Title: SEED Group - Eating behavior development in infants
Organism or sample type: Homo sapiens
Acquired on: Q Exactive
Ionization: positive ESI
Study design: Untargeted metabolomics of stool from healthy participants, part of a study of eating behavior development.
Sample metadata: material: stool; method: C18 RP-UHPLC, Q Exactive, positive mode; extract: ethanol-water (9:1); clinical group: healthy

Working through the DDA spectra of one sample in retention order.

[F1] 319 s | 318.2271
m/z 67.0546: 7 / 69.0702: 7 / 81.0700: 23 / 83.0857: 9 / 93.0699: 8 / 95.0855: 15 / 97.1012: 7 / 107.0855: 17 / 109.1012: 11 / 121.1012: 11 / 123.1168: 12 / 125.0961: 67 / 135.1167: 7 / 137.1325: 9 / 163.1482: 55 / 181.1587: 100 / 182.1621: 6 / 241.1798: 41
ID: Likely formula C16H28O5 ([M+NH4]+, ion C16H32NO5+).
Fragment ions: m/z 241.1798 C14H25O3+ loss of C2H7NO2 | m/z 181.1587 C12H21O+ loss of C4H11NO4 | m/z 163.1482 C12H19+ loss of C4H13NO5 | m/z 137.1325 C10H17+ loss of C6H15NO5 | m/z 135.1167 C10H15+ loss of C6H17NO5 | m/z 125.0961 C8H13O+ loss of C8H19NO4 | m/z 123.1168 C9H15+ loss of C7H17NO5 | m/z 121.1012 C9H13+ loss of C7H19NO5 | m/z 109.1012 C8H13+ | m/z 107.0855 C8H11+ | m/z 97.1012 C7H13+ | m/z 95.0855 C7H11+ | m/z 93.0699 C7H9+ | m/z 83.0857 C6H11+ | m/z 81.0700 C6H9+ | m/z 69.0702 C5H9+ | m/z 67.0546 C5H7+

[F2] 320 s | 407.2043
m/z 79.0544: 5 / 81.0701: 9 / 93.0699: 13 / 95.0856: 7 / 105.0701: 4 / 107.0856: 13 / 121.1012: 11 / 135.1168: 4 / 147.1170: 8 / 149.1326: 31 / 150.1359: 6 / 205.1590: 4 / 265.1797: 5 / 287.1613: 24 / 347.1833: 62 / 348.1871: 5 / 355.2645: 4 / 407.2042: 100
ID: Likely formula C20H32O7 ([M+Na]+, ion C20H32NaO7+).
Fragment ions: m/z 407.2042 C20H32NaO7+ precursor | m/z 347.1833 C18H28NaO5+ loss of C2H4O2 | m/z 287.1613 C16H24NaO3+ loss of C4H8O4 | m/z 265.1797 C16H25O3+ loss of C4H7NaO4 | m/z 205.1590 C14H21O+ | m/z 149.1326 C11H17+ | m/z 147.1170 C11H15+ | m/z 135.1168 C10H15+ | m/z 121.1012 C9H13+ | m/z 107.0856 C8H11+ | m/z 105.0701 C8H9+ | m/z 95.0856 C7H11+ | m/z 93.0699 C7H9+ | m/z 81.0701 C6H9+ | m/z 79.0544 C6H7+

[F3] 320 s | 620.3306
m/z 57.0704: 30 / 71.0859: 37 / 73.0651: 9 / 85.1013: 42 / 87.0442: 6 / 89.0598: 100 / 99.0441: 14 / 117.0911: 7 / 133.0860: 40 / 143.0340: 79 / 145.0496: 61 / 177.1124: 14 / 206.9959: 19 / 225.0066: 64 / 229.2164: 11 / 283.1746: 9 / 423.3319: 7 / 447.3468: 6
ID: Likely formula C26H50O13S ([M+NH4]+, ion C26H54NO13S+).
Fragment ions: m/z 423.3319 C22H47O7+ loss of C4H7NO6S | m/z 283.1746 C12H27O7+ | m/z 229.2164 C14H29O2+ | m/z 225.0066 C6H9O7S+ | m/z 206.9959 C6H7O6S+ | m/z 177.1124 C8H17O4+ | m/z 145.0496 C6H9O4+ | m/z 143.0340 C6H7O4+ | m/z 117.0911 C6H13O2+ | m/z 99.0441 C5H7O2+ | m/z 89.0598 C4H9O2+ | m/z 87.0442 C4H7O2+ | m/z 85.1013 C6H13+ | m/z 73.0651 C4H9O+ | m/z 71.0859 C5H11+ | m/z 57.0704 C4H9+
Candidates for C26H50O13S [M+NH4]+, with the chance of each: CCCCCCCCCCOCCOCCOCCOCCOCCOCCOC(=O)C(CC(=O)O)S(=O)(=O)O (in silico) (6%) | CCCCCCCCCCOCCOCCOCCOCCOCCOCCOC(=O)CC(C(=O)O)S(=O)(=O)O (in silico) (5%) | other (89%)

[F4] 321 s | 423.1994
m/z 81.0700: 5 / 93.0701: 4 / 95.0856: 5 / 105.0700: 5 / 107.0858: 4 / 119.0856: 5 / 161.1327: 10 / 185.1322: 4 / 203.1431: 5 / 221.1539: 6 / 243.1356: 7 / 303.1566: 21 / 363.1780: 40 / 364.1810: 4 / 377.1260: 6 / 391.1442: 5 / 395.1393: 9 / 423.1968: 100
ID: Likely formula C20H32O8 ([M+Na]+, ion C20H32NaO8+).
Fragment ions: m/z 423.1968 C20H32NaO8+ precursor | m/z 363.1780 C18H28NaO6+ loss of C2H4O2 | m/z 303.1566 C16H24NaO4+ loss of C4H8O4 | m/z 243.1356 C14H20NaO2+ loss of C6H12O6 | m/z 221.1539 C14H21O2+ | m/z 203.1431 C14H19O+ | m/z 185.1322 C14H17+ | m/z 161.1327 C12H17+ | m/z 119.0856 C9H11+ | m/z 107.0858 C8H11+ | m/z 105.0700 C8H9+ | m/z 95.0856 C7H11+ | m/z 93.0701 C7H9+ | m/z 81.0700 C6H9+

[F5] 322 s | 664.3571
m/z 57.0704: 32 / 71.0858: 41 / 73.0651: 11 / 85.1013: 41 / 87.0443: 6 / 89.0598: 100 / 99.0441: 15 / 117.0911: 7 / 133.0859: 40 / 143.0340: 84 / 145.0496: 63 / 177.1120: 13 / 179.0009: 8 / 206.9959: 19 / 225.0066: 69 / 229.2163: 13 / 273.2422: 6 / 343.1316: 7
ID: Likely formula C28H54O14S ([M+NH4]+, ion C28H58NO14S+).
Fragment ions: m/z 343.1316 C23H19O3+ | m/z 273.2422 C16H33O3+ | m/z 229.2163 C14H29O2+ | m/z 225.0066 C6H9O7S+ | m/z 206.9959 C6H7O6S+ | m/z 179.0009 C5H7O5S+ | m/z 177.1120 C8H17O4+ | m/z 145.0496 C6H9O4+ | m/z 143.0340 C6H7O4+ | m/z 117.0911 C6H13O2+ | m/z 99.0441 C5H7O2+ | m/z 89.0598 C4H9O2+ | m/z 87.0443 C4H7O2+ | m/z 85.1013 C6H13+ | m/z 73.0651 C4H9O+ | m/z 71.0858 C5H11+ | m/z 57.0704 C4H9+
Candidates for C28H54O14S [M+NH4]+, with the chance of each: CCCCCCCCCCOCCOCCOCCOCCOCCOCCOCCOC(=O)CC(C(=O)O)S(=O)(=O)O (in silico) (5%) | CCCCCCCCCCOCCOCCOCCOCCOCCOCCOCCOC(=O)C(CC(=O)O)S(=O)(=O)O (in silico) (5%) | other (90%)

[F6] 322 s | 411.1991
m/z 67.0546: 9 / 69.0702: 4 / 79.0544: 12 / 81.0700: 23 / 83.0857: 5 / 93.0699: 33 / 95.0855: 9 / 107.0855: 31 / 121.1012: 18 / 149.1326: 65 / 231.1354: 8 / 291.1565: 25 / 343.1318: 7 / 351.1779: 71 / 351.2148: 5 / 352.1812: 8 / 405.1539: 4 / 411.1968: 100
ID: Likely formula C19H32O8 ([M+Na]+, ion C19H32NaO8+). Class: Carboxylic acids and derivatives.
Fragment ions: m/z 411.1968 C19H32NaO8+ precursor | m/z 351.1779 C17H28NaO6+ loss of C2H4O2 | m/z 291.1565 C15H24NaO4+ loss of C4H8O4 | m/z 231.1354 C13H20NaO2+ loss of C6H12O6 | m/z 149.1326 C11H17+ | m/z 121.1012 C9H13+ | m/z 107.0855 C8H11+ | m/z 95.0855 C7H11+ | m/z 93.0699 C7H9+ | m/z 83.0857 C6H11+ | m/z 81.0700 C6H9+ | m/z 79.0544 C6H7+ | m/z 69.0702 C5H9+ | m/z 67.0546 C5H7+

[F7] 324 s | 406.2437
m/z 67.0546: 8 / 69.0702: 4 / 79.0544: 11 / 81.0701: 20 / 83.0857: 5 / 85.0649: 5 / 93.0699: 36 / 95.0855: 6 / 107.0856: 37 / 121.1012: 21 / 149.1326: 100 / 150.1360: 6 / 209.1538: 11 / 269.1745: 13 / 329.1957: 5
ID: Likely formula C19H32O8 ([M+NH4]+, ion C19H36NO8+). Class: Carboxylic acids and derivatives.
Fragment ions: m/z 329.1957 C17H29O6+ loss of C2H7NO2 | m/z 269.1745 C15H25O4+ loss of C4H11NO4 | m/z 209.1538 C13H21O2+ loss of C6H15NO6 | m/z 149.1326 C11H17+ | m/z 121.1012 C9H13+ | m/z 107.0856 C8H11+ | m/z 95.0855 C7H11+ | m/z 93.0699 C7H9+ | m/z 85.0649 C5H9O+ | m/z 83.0857 C6H11+ | m/z 81.0701 C6H9+ | m/z 79.0544 C6H7+ | m/z 67.0546 C5H7+

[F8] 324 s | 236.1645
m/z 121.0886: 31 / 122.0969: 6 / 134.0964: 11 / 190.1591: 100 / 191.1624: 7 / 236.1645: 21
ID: Likely formula C14H21NO2 ([M+H]+, ion C14H22NO2+). Class: Carboxylic acids and derivatives.
Fragment ions: m/z 236.1645 C14H22NO2+ precursor | m/z 190.1591 C13H20N+ loss of CH2O2 | m/z 134.0964 C9H12N+ loss of C5H10O2 | m/z 122.0969 C8H12N+ loss of C6H10O2 | m/z 121.0886 C8H11N+•
Candidates for C14H21NO2 [M+H]+, with the chance of each: 2-(2,6-dimethylanilino)-4-methylpentanoic acid, Cc1cccc(C)c1NC(CC(C)C)C(=O)O (11%) | 2-(3,5-dimethylanilino)-4-methylpentanoic acid, Cc1cc(C)cc(NC(CC(C)C)C(=O)O)c1 (6%) | other (83%)

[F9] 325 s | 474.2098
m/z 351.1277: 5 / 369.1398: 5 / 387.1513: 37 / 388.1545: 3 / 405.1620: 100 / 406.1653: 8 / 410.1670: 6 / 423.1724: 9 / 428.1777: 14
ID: No confident match or formula.

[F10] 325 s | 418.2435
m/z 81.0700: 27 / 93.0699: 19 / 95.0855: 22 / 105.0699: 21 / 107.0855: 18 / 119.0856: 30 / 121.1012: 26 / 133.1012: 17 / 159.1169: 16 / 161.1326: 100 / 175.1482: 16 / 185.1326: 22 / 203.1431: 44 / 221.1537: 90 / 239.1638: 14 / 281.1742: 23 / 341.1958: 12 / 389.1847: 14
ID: Likely formula C20H32O8 ([M+NH4]+, ion C20H36NO8+).
Fragment ions: m/z 341.1958 C18H29O6+ loss of C2H7NO2 | m/z 281.1742 C16H25O4+ loss of C4H11NO4 | m/z 239.1638 C14H23O3+ loss of C6H13NO5 | m/z 221.1537 C14H21O2+ loss of C6H15NO6 | m/z 203.1431 C14H19O+ | m/z 185.1326 C14H17+ | m/z 175.1482 C13H19+ | m/z 161.1326 C12H17+ | m/z 159.1169 C12H15+ | m/z 121.1012 C9H13+ | m/z 119.0856 C9H11+ | m/z 107.0855 C8H11+ | m/z 105.0699 C8H9+ | m/z 95.0855 C7H11+ | m/z 93.0699 C7H9+ | m/z 81.0700 C6H9+

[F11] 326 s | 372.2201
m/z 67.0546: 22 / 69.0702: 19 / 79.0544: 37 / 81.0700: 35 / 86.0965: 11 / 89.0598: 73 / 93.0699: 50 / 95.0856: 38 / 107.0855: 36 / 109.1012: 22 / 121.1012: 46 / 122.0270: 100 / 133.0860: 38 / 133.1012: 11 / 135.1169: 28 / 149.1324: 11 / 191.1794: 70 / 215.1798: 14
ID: Likely formula C19H33NO4S ([M+H]+, ion C19H34NO4S+).
Fragment ions: m/z 215.1798 C16H23+ loss of C3H11NO4S | m/z 191.1794 C14H23+ loss of C5H11NO4S | m/z 149.1324 C11H17+ | m/z 135.1169 C10H15+ | m/z 122.0270 C3H8NO2S+ | m/z 121.1012 C9H13+ | m/z 109.1012 C8H13+ | m/z 107.0855 C8H11+ | m/z 95.0856 C7H11+ | m/z 93.0699 C7H9+ | m/z 86.0965 C5H12N+ | m/z 81.0700 C6H9+ | m/z 79.0544 C6H7+ | m/z 69.0702 C5H9+ | m/z 67.0546 C5H7+
Candidates for C19H33NO4S [M+H]+, with the chance of each: CCCCCCCCCC=CC=CC(CC(=O)O)SCC(N)C(=O)O (in silico) (10%) | other (90%)

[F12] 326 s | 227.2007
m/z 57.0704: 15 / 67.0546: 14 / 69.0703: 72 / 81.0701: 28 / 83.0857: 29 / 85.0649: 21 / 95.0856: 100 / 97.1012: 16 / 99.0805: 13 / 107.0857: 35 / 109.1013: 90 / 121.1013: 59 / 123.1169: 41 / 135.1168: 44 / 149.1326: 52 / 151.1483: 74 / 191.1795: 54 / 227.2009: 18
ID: Likely formula C14H26O2 ([M+H]+, ion C14H27O2+).
Fragment ions: m/z 227.2009 C14H27O2+ precursor | m/z 191.1795 C14H23+ loss of 2 H2O | m/z 151.1483 C11H19+ loss of C3H8O2 | m/z 149.1326 C11H17+ loss of C3H10O2 | m/z 123.1169 C9H15+ loss of C5H12O2 | m/z 121.1013 C9H13+ loss of C5H14O2 | m/z 109.1013 C8H13+ loss of C6H14O2 | m/z 107.0857 C8H11+ loss of C6H16O2 | m/z 99.0805 C6H11O+ loss of C8H16O | m/z 97.1012 C7H13+ loss of C7H14O2 | m/z 95.0856 C7H11+ loss of C7H16O2 | m/z 85.0649 C5H9O+ loss of C9H18O | m/z 83.0857 C6H11+ loss of C8H16O2 | m/z 81.0701 C6H9+ loss of C8H18O2 | m/z 69.0703 C5H9+ loss of C9H18O2 | m/z 67.0546 C5H7+ loss of C9H20O2 | m/z 57.0704 C4H9+ loss of C10H18O2

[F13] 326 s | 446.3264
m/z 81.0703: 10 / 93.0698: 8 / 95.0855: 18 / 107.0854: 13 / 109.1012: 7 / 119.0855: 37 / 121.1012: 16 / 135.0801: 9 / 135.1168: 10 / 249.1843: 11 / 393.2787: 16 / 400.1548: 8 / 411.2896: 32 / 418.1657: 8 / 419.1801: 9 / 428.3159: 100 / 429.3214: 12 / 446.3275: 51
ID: Ion formula C27H44NO4+; adduct and structure open.
Fragment ions: m/z 446.3275 C27H44NO4+ precursor | m/z 428.3159 C27H42NO3+ loss of H2O | m/z 411.2896 C27H39O3+ loss of H2O + NH3 | m/z 393.2787 C27H37O2+ loss of 2 H2O + NH3 | m/z 249.1843 C16H25O2+ loss of C11H19NO2 | m/z 135.1168 C10H15+ | m/z 135.0801 C9H11O+ | m/z 121.1012 C9H13+ | m/z 119.0855 C9H11+ | m/z 109.1012 C8H13+ | m/z 107.0854 C8H11+ | m/z 95.0855 C7H11+ | m/z 93.0698 C7H9+ | m/z 81.0703 C6H9+

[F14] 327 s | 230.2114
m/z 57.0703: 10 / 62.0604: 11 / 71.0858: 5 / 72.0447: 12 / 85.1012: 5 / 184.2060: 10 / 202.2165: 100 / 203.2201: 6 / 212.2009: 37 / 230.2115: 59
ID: Likely formula C13H27NO2 ([M+H]+, ion C13H28NO2+).
Fragment ions: m/z 230.2115 C13H28NO2+ precursor | m/z 212.2009 C13H26NO+ loss of H2O | m/z 202.2165 C12H28NO+ loss of CO | m/z 184.2060 C12H26N+ loss of CH2O2 | m/z 85.1012 C6H13+ loss of C7H15NO2 | m/z 72.0447 C3H6NO+ loss of C10H22O | m/z 71.0858 C5H11+ loss of C8H17NO2 | m/z 62.0604 C2H8NO+ loss of C11H20O | m/z 57.0703 C4H9+ loss of C9H19NO2

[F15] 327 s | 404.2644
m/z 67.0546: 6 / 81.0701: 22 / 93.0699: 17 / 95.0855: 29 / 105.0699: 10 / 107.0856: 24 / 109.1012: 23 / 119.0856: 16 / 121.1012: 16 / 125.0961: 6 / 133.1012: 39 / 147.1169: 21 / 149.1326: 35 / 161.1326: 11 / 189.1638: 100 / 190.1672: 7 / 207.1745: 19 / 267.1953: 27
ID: Likely formula C20H34O7 ([M+NH4]+, ion C20H38NO7+).
Fragment ions: m/z 267.1953 C16H27O3+ loss of C4H11NO4 | m/z 207.1745 C14H23O+ loss of C6H15NO6 | m/z 189.1638 C14H21+ | m/z 161.1326 C12H17+ | m/z 149.1326 C11H17+ | m/z 147.1169 C11H15+ | m/z 125.0961 C8H13O+ | m/z 121.1012 C9H13+ | m/z 119.0856 C9H11+ | m/z 109.1012 C8H13+ | m/z 107.0856 C8H11+ | m/z 105.0699 C8H9+ | m/z 95.0855 C7H11+ | m/z 93.0699 C7H9+ | m/z 81.0701 C6H9+ | m/z 67.0546 C5H7+

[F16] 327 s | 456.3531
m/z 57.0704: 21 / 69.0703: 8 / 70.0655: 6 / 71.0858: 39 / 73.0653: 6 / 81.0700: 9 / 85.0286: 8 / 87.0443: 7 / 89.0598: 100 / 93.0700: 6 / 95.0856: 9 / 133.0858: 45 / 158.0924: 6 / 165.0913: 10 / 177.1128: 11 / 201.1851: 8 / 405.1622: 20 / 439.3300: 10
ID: Likely formula C22H46O8 ([M+NH4]+, ion C22H50NO8+). Class: Organooxygen compounds.
Fragment ions: m/z 201.1851 C12H25O2+ | m/z 177.1128 C8H17O4+ | m/z 165.0913 C10H13O2+ | m/z 95.0856 C7H11+ | m/z 93.0700 C7H9+ | m/z 89.0598 C4H9O2+ | m/z 87.0443 C4H7O2+ | m/z 85.0286 C4H5O2+ | m/z 81.0700 C6H9+ | m/z 73.0653 C4H9O+ | m/z 71.0858 C5H11+ | m/z 69.0703 C5H9+ | m/z 57.0704 C4H9+
Candidates for C22H46O8 [M+NH4]+, with the chance of each: CCCCCCCCOCCOCCOCCOCCOCCOCCOCCO (37%) | CCCCC(CC)COCCOCCOCCOCCOCCOCCOCCO (6%) | other (57%)

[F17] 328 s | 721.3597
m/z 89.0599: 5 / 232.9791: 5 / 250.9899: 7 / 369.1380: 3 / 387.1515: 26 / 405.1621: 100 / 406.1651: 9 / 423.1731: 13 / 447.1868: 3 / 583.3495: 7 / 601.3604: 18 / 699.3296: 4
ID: No confident match or formula.

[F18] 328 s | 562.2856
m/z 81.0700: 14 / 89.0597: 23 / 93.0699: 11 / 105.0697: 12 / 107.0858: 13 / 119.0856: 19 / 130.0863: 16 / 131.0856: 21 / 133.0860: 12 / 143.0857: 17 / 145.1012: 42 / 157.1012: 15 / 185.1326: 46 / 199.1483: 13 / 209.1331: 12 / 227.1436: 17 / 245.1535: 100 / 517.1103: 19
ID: Likely formula C26H40O12 ([M+NH4]+, ion C26H44NO12+).
Fragment ions: m/z 245.1535 C16H21O2+ | m/z 227.1436 C16H19O+ | m/z 209.1331 C16H17+ | m/z 199.1483 C15H19+ | m/z 185.1326 C14H17+ | m/z 157.1012 C12H13+ | m/z 145.1012 C11H13+ | m/z 143.0857 C11H11+ | m/z 131.0856 C10H11+ | m/z 119.0856 C9H11+ | m/z 107.0858 C8H11+ | m/z 105.0697 C8H9+ | m/z 93.0699 C7H9+ | m/z 89.0597 C4H9O2+ | m/z 81.0700 C6H9+

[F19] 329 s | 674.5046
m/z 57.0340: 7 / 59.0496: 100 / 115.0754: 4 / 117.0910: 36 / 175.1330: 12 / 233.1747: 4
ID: Best structure, with high confidence: PPG (11), CC(O)COC(C)COC(C)COC(C)COC(C)COC(C)COC(C)COC(C)COC(C)COC(C)COC(C)CO (C33H68O12, [M+NH4]+). Class: Organooxygen compounds.
Fragment ions: m/z 233.1747 C12H25O4+ | m/z 175.1330 C9H19O3+ | m/z 117.0910 C6H13O2+ | m/z 115.0754 C6H11O2+ | m/z 59.0496 C3H7O+ | m/z 57.0340 C3H5O+
Candidates for C33H68O12 [M+NH4]+, with the chance of each: PPG (11), CC(O)COC(C)COC(C)COC(C)COC(C)COC(C)COC(C)COC(C)COC(C)COC(C)COC(C)CO (94%) | other (6%)

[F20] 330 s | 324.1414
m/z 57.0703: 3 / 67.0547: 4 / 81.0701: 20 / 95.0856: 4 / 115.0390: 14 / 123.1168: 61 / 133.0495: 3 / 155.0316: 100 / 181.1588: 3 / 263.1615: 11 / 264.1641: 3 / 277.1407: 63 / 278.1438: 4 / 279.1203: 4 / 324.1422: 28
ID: Likely formula C14H23NO6 ([M+Na]+, ion C14H23NNaO6+).
Fragment ions: m/z 324.1422 C14H23NNaO6+ precursor | m/z 155.0316 C5H8NaO4+ loss of C9H15NO2 | m/z 123.1168 C9H15+ | m/z 115.0390 C5H7O3+ | m/z 95.0856 C7H11+ | m/z 81.0701 C6H9+

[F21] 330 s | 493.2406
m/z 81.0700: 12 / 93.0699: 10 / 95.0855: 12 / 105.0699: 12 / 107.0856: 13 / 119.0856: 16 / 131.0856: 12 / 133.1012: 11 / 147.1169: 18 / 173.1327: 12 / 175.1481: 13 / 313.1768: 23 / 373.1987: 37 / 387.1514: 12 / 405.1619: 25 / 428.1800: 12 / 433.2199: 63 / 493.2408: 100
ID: Likely formula C24H38O9 ([M+Na]+, ion C24H38NaO9+).
Fragment ions: m/z 493.2408 C24H38NaO9+ precursor | m/z 433.2199 C22H34NaO7+ loss of C2H4O2 | m/z 373.1987 C20H30NaO5+ loss of C4H8O4 | m/z 313.1768 C18H26NaO3+ loss of C6H12O6 | m/z 175.1481 C13H19+ | m/z 173.1327 C13H17+ | m/z 147.1169 C11H15+ | m/z 131.0856 C10H11+ | m/z 119.0856 C9H11+ | m/z 107.0856 C8H11+ | m/z 105.0699 C8H9+ | m/z 95.0855 C7H11+ | m/z 93.0699 C7H9+ | m/z 81.0700 C6H9+

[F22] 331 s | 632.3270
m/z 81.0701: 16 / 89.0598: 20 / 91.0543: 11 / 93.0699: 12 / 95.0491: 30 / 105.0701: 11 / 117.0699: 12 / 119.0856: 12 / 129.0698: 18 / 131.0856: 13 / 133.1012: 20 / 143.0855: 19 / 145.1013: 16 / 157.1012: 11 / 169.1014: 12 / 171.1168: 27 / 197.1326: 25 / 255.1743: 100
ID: Likely formula C30H46O13 ([M+NH4]+, ion C30H50NO13+).
Fragment ions: m/z 255.1743 C18H23O+ | m/z 197.1326 C15H17+ | m/z 171.1168 C13H15+ | m/z 169.1014 C13H13+ | m/z 157.1012 C12H13+ | m/z 145.1013 C11H13+ | m/z 143.0855 C11H11+ | m/z 131.0856 C10H11+ | m/z 129.0698 C10H9+ | m/z 119.0856 C9H11+ | m/z 117.0699 C9H9+ | m/z 105.0701 C8H9+ | m/z 95.0491 C6H7O+ | m/z 93.0699 C7H9+ | m/z 91.0543 C7H7+ | m/z 89.0598 C4H9O2+ | m/z 81.0701 C6H9+

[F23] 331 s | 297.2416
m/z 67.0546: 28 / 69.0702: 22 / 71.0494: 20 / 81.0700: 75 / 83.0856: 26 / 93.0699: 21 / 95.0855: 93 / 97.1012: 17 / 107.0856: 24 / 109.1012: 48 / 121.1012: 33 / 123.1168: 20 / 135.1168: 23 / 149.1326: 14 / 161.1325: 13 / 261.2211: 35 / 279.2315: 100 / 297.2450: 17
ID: Ion formula C18H33O3+; adduct and structure open.
Fragment ions: m/z 297.2450 C18H33O3+ precursor | m/z 279.2315 C18H31O2+ loss of H2O | m/z 261.2211 C18H29O+ loss of 2 H2O | m/z 161.1325 C12H17+ loss of C6H16O3 | m/z 149.1326 C11H17+ loss of C7H16O3 | m/z 135.1168 C10H15+ loss of C8H18O3 | m/z 123.1168 C9H15+ loss of C9H18O3 | m/z 121.1012 C9H13+ loss of C9H20O3 | m/z 109.1012 C8H13+ loss of C10H20O3 | m/z 107.0856 C8H11+ loss of C10H22O3 | m/z 97.1012 C7H13+ | m/z 95.0855 C7H11+ | m/z 93.0699 C7H9+ | m/z 83.0856 C6H11+ | m/z 81.0700 C6H9+ | m/z 71.0494 C4H7O+ | m/z 69.0702 C5H9+ | m/z 67.0546 C5H7+

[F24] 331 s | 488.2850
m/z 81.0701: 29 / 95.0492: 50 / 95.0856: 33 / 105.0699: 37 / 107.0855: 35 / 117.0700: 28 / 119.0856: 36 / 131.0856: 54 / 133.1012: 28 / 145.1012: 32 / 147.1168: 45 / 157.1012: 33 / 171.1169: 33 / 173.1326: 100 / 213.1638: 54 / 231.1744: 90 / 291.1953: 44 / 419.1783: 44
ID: Likely formula C24H38O9 ([M+NH4]+, ion C24H42NO9+).
Fragment ions: m/z 291.1953 C18H27O3+ loss of C6H15NO6 | m/z 231.1744 C16H23O+ | m/z 213.1638 C16H21+ | m/z 173.1326 C13H17+ | m/z 171.1169 C13H15+ | m/z 157.1012 C12H13+ | m/z 147.1168 C11H15+ | m/z 145.1012 C11H13+ | m/z 131.0856 C10H11+ | m/z 119.0856 C9H11+ | m/z 117.0700 C9H9+ | m/z 107.0855 C8H11+ | m/z 105.0699 C8H9+ | m/z 95.0856 C7H11+ | m/z 95.0492 C6H7O+ | m/z 81.0701 C6H9+

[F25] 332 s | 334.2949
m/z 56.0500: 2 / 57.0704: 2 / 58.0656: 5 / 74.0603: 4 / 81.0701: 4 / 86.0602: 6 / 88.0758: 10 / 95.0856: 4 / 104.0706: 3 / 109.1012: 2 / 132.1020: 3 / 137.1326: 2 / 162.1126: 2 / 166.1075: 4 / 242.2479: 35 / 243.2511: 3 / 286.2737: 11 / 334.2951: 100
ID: Ion formula C18H40NO4+; adduct and structure open. Class: Organonitrogen compounds.
Fragment ions: m/z 334.2951 C18H40NO4+ precursor | m/z 286.2737 C17H36NO2+ loss of CH4O2 | m/z 242.2479 C15H32NO+ loss of C3H8O3 | m/z 166.1075 C6H16NO4+ loss of C12H24 | m/z 162.1126 C7H16NO3+ loss of C11H24O | m/z 137.1326 C10H17+ loss of C8H23NO4 | m/z 132.1020 C6H14NO2+ | m/z 109.1012 C8H13+ | m/z 104.0706 C4H10NO2+ | m/z 95.0856 C7H11+ | m/z 88.0758 C4H10NO+ | m/z 86.0602 C4H8NO+ | m/z 81.0701 C6H9+ | m/z 74.0603 C3H8NO+ | m/z 58.0656 C3H8N+ | m/z 57.0704 C4H9+ | m/z 56.0500 C3H6N+

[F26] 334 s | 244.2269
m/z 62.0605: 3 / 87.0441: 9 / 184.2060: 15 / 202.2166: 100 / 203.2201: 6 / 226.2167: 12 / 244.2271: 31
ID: Likely formula C14H29NO2 ([M+H]+, ion C14H30NO2+).
Fragment ions: m/z 244.2271 C14H30NO2+ precursor | m/z 226.2167 C14H28NO+ loss of H2O | m/z 202.2166 C12H28NO+ loss of C2H2O | m/z 184.2060 C12H26N+ loss of C2H4O2 | m/z 87.0441 C4H7O2+ loss of C10H23N
Candidates for C14H29NO2 [M+H]+, with the chance of each: CCCCCCCCCCN(CCO)C(C)=O (in silico) (21%) | other (79%)

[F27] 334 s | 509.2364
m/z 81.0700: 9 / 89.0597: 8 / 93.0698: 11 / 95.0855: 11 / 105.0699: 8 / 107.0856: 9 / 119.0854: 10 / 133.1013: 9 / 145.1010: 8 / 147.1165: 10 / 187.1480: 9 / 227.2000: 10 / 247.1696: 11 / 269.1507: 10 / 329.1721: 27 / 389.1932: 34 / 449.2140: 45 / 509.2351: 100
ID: Likely formula C24H38O10 ([M+Na]+, ion C24H38NaO10+).
Fragment ions: m/z 509.2351 C24H38NaO10+ precursor | m/z 449.2140 C22H34NaO8+ loss of C2H4O2 | m/z 389.1932 C20H30NaO6+ loss of C4H8O4 | m/z 329.1721 C18H26NaO4+ loss of C6H12O6 | m/z 269.1507 C16H22NaO2+ | m/z 247.1696 C16H23O2+ | m/z 227.2000 C14H27O2+ | m/z 187.1480 C14H19+ | m/z 147.1165 C11H15+ | m/z 145.1010 C11H13+ | m/z 119.0854 C9H11+ | m/z 107.0856 C8H11+ | m/z 105.0699 C8H9+ | m/z 95.0855 C7H11+ | m/z 93.0698 C7H9+ | m/z 89.0597 C4H9O2+ | m/z 81.0700 C6H9+

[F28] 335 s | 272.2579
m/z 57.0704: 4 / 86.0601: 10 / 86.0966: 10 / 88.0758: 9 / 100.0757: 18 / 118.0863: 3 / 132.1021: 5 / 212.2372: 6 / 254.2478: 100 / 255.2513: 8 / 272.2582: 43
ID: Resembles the [M+H]+ spectrum of N-(10-hydroxy-10-methylundecyl)acetamide (CC(=O)NCCCCCCCCCC(C)(C)O, m/z 244.2271); the precursor differs by +C2H4. Likely C16H33NO2, observed as [M+H]+. Treat the relationship as a lead only.
Fragment ions: m/z 272.2582 C16H34NO2+ precursor | m/z 254.2478 C16H32NO+ loss of H2O | m/z 212.2372 C14H30N+ loss of C2H4O2 | m/z 100.0757 C5H10NO+ loss of C11H24O | m/z 88.0758 C4H10NO+ loss of C12H24O | m/z 57.0704 C4H9+

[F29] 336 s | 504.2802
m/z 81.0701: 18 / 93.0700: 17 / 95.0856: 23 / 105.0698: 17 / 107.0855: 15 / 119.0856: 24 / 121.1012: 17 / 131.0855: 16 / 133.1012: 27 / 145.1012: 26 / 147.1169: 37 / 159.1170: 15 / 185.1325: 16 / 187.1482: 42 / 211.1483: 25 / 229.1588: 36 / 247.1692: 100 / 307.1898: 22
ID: Likely formula C24H38O10 ([M+NH4]+, ion C24H42NO10+).
Fragment ions: m/z 307.1898 C18H27O4+ loss of C6H15NO6 | m/z 247.1692 C16H23O2+ | m/z 229.1588 C16H21O+ | m/z 211.1483 C16H19+ | m/z 187.1482 C14H19+ | m/z 185.1325 C14H17+ | m/z 159.1170 C12H15+ | m/z 147.1169 C11H15+ | m/z 145.1012 C11H13+ | m/z 131.0855 C10H11+ | m/z 121.1012 C9H13+ | m/z 119.0856 C9H11+ | m/z 107.0855 C8H11+ | m/z 105.0698 C8H9+ | m/z 95.0856 C7H11+ | m/z 93.0700 C7H9+ | m/z 81.0701 C6H9+
